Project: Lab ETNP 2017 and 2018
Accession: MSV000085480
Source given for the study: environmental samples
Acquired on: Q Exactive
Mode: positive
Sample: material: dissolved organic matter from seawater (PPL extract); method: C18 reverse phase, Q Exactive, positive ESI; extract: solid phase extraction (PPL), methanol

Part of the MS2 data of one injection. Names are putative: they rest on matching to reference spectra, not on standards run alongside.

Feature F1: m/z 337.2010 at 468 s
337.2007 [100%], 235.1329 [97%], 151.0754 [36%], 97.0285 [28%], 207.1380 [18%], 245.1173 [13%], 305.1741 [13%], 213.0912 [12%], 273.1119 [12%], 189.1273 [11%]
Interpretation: The ion is C19H29O5+. Estimated probability 0.99.

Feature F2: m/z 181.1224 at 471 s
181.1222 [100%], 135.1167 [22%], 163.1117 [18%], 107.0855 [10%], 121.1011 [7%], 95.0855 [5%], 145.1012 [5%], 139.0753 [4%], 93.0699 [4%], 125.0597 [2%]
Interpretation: Main product ions: 163.1117 C11H15O+, 135.1167 C10H15+, 107.0855 C8H11+. [M+H]+, C11H16O2, CC1(C)CCCC2(C)OC(=O)C=C12, Dihydroactinidiolide [level 2]

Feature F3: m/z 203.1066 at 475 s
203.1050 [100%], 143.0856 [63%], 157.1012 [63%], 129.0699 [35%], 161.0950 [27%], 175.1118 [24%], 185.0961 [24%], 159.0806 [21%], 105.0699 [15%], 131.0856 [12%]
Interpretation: Unassigned.

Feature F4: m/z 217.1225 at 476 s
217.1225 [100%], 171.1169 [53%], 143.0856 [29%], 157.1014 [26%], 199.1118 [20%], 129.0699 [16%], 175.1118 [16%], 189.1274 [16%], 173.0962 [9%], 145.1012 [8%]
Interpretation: Fragment formulas: 199.1118 C14H15O+, 175.1118 C12H15O+, 171.1169 C13H15+, 157.1014 C12H13+, 143.0856 C11H11+, 129.0699 C10H9+. The ion is C14H17O2+. Estimated probability 1.00.

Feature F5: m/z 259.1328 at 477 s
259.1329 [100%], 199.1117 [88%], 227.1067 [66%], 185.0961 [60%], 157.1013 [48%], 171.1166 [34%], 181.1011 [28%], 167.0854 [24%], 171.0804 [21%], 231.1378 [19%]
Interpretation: The ion is C16H19O3+. Estimated probability 1.00.

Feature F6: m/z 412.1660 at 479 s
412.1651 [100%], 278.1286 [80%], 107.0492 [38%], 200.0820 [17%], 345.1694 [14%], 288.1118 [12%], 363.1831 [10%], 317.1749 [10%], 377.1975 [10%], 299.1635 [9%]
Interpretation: Peaks explained: 278.1286 C17H16N3O+, 107.0492 C7H7O+. Best structure, with high confidence: Coelenteramide, O=C(Cc1ccc(O)cc1)Nc1ncc(-c2ccc(O)cc2)nc1Cc1ccccc1 (C25H21N3O3, [M+H]+). Estimated probability 0.93.
Candidates for C25H21N3O3 [M+H]+, with the chance of each: Coelenteramide, O=C(Cc1ccc(O)cc1)Nc1ncc(-c2ccc(O)cc2)nc1Cc1ccccc1 (0.93); something else (0.07)

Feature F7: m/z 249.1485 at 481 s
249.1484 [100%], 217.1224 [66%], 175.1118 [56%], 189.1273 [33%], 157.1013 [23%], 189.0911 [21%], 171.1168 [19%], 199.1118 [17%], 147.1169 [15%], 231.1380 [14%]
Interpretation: Main product ions: 217.1224 C14H17O2+, 175.1118 C12H15O+. The ion is C15H21O3+. Estimated probability 1.00.

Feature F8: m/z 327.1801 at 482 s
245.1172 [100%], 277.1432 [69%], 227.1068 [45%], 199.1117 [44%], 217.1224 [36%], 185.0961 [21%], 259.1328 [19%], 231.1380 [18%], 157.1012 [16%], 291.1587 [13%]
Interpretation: Main product ions: 277.1432 C16H21O4+, 245.1172 C15H17O3+, 227.1068 C15H15O2+, 199.1117 C14H15O+. The ion is C17H27O6+. Estimated probability 1.00.

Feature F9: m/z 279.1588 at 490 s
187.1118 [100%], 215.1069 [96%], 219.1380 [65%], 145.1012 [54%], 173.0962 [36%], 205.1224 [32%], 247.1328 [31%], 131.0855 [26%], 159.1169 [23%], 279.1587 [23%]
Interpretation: Fragments: 219.1380 C14H19O2+, 215.1069 C14H15O2+, 187.1118 C13H15O+. The ion is C16H23O4+. Estimated probability 1.00.

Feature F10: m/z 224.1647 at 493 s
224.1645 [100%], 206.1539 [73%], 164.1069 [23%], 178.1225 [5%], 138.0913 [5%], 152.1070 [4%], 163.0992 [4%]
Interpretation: Assigned ions: 206.1539 C13H20NO+, 178.1225 C11H16NO+, 164.1069 C10H14NO+, 152.1070 C9H14NO+, 138.0913 C8H12NO+. C13H22NO2+; most likely C13H21NO2 as [M+H]+. No structure assigned. Estimated probability 0.85.

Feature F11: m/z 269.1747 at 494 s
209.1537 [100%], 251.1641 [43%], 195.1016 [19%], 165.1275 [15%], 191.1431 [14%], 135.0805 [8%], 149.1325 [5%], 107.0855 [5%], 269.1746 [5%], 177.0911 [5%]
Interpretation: Fragment formulas: 251.1641 C15H23O3+, 209.1537 C13H21O2+, 195.1016 C11H15O3+, 191.1431 C13H19O+, 165.1275 C11H17O+, 135.0805 C9H11O+. The ion is C15H25O4+. Estimated probability 1.00.

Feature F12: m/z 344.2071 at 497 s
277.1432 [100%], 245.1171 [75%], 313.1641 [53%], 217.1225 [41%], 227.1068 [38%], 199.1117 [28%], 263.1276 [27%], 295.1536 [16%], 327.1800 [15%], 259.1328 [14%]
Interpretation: Fragment formulas: 313.1641 C16H25O6+, 277.1432 C16H21O4+, 245.1171 C15H17O3+, 217.1225 C14H17O2+. C17H30NO6+; most likely C17H26O6 as [M+NH4]+. No structure assigned. Estimated probability 0.98.

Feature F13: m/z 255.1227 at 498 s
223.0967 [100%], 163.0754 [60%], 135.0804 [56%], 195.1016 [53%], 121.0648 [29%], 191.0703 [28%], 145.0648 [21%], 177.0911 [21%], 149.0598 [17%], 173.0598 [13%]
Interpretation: C13H19O5+; most likely C13H18O5 as [M+H]+. No structure assigned. Estimated probability 0.94.

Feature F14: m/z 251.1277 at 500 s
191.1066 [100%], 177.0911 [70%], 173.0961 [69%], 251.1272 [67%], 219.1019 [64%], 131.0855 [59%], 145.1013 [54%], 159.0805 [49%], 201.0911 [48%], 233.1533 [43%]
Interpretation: Peaks explained: 191.1066 C12H15O2+, 177.0911 C11H13O2+, 173.0961 C12H13O+. The ion is C14H19O4+. Estimated probability 1.00.

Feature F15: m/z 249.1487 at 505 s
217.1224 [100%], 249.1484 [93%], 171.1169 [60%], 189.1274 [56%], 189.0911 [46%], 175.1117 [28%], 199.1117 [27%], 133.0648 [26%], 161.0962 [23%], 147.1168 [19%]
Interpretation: Peaks explained: 217.1224 C14H17O2+, 199.1117 C14H15O+, 189.1274 C13H17O+, 189.0911 C12H13O2+, 175.1117 C12H15O+, 171.1169 C13H15+. The ion is C15H21O3+. Estimated probability 1.00.

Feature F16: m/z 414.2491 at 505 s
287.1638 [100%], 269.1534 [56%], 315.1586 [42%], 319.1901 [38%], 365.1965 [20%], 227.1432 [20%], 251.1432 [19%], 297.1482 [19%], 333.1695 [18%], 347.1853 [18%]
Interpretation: Peaks explained: 287.1638 C18H23O3+, 269.1534 C18H21O2+. C21H36NO7+; most likely C21H32O7 as [M+NH4]+. No structure assigned. Estimated probability 0.99.

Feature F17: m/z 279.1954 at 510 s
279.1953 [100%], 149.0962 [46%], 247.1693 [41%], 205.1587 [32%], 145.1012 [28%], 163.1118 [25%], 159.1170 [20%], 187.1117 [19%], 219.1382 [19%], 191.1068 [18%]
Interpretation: Fragments: 247.1693 C16H23O2+, 149.0962 C10H13O+. The ion is C17H27O3+. Estimated probability 1.00.

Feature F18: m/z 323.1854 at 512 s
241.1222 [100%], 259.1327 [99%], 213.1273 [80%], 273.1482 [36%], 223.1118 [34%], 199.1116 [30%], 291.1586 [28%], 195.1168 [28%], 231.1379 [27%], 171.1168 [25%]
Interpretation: The ion is C18H27O5+. Estimated probability 1.00.

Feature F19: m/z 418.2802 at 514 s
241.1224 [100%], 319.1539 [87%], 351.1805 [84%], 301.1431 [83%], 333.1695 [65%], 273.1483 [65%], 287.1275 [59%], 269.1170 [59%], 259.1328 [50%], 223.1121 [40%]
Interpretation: Unassigned.

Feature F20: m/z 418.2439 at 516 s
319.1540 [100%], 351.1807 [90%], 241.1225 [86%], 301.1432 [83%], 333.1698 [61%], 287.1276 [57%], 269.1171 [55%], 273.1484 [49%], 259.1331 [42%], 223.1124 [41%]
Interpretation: Assigned ions: 351.1807 C19H27O6+, 333.1698 C19H25O5+, 319.1540 C18H23O5+, 301.1432 C18H21O4+, 287.1276 C17H19O4+, 273.1484 C17H21O3+. C20H36NO8+; most likely C20H32O8 as [M+NH4]+. No structure assigned. Class: Carboxylic acids and derivatives. Estimated probability 0.99.

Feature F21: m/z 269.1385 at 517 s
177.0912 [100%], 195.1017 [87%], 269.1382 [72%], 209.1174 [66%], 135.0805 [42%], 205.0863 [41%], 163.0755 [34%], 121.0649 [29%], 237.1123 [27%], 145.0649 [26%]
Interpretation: Fragments: 195.1017 C11H15O3+, 177.0912 C11H13O2+. C14H21O5+; most likely C14H20O5 as [M+H]+. No structure assigned. Estimated probability 0.94.
Candidates for C14H20O5 [M+H]+, with the chance of each: COC(=O)CC=CCC1C(=O)CCC1CC(=O)OC (0.11); something else (0.89)

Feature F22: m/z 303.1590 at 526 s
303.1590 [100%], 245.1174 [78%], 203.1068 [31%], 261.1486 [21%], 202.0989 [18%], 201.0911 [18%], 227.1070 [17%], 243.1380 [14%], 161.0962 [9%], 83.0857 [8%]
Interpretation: Peaks explained: 261.1486 C16H21O3+, 245.1174 C15H17O3+, 203.1068 C13H15O2+. The ion is C18H23O4+. Estimated probability 1.00.

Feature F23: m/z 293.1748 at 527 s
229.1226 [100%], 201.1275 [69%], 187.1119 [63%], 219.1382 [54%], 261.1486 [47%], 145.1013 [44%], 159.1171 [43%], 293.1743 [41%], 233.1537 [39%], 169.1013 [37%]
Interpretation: Fragments: 229.1226 C15H17O2+, 201.1275 C14H17O+. The ion is C17H25O4+. Estimated probability 1.00.

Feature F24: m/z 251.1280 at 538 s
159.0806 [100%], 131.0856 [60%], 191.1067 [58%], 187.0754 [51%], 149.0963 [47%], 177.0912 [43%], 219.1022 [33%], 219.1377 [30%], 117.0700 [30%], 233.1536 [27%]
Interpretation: The ion is C14H19O4+. Estimated probability 1.00.

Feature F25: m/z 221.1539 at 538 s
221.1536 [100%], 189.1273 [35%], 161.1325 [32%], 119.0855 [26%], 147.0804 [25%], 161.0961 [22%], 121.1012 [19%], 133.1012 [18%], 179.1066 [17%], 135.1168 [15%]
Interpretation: The ion is C14H21O2+. Estimated probability 1.00.

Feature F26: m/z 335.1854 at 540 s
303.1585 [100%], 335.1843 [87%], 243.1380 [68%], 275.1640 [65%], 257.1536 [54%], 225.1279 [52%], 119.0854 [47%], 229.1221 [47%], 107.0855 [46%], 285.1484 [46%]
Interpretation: Fragments: 303.1585 C18H23O4+, 243.1380 C16H19O2+. The ion is C19H27O5+. Estimated probability 1.00.

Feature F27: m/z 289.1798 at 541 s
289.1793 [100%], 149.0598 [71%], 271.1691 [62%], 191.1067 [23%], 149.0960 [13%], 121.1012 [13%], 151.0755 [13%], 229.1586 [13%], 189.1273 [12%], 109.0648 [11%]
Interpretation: Main product ions: 271.1691 C18H23O2+, 149.0598 C9H9O2+. The ion is C18H25O3+. Estimated probability 1.00.

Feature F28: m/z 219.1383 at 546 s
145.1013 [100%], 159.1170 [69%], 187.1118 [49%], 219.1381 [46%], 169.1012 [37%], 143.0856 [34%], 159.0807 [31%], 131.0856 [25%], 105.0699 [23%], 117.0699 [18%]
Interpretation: Fragment formulas: 187.1118 C13H15O+, 169.1012 C13H13+, 159.1170 C12H15+. The ion is C14H19O2+. Estimated probability 1.00.

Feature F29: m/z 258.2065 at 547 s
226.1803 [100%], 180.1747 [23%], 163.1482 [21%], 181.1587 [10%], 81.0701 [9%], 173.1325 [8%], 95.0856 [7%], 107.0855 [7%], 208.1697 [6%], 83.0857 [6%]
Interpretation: Fragment formulas: 226.1803 C13H24NO2+, 181.1587 C12H21O+, 180.1747 C12H22N+, 163.1482 C12H19+. The ion is C14H28NO3+. Class: Fatty Acyls. Estimated probability 1.00.

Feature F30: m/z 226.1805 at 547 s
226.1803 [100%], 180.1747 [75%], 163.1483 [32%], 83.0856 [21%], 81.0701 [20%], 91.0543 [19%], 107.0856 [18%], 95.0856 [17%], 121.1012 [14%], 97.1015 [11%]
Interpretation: Fragments: 180.1747 C12H22N+, 163.1483 C12H19+, 107.0856 C8H11+, 91.0543 C7H7+, 83.0856 C6H11+, 81.0701 C6H9+. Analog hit: Brassylic acid | O=C(O)CCCCCCCCCCCC(=O)O | [M+H-H2O]+ | delta -0.9840 | +HN -O. 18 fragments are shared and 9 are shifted. That gives C13H24NO2+. Treat the relationship as a lead only. May be an in-source fragment of F29.
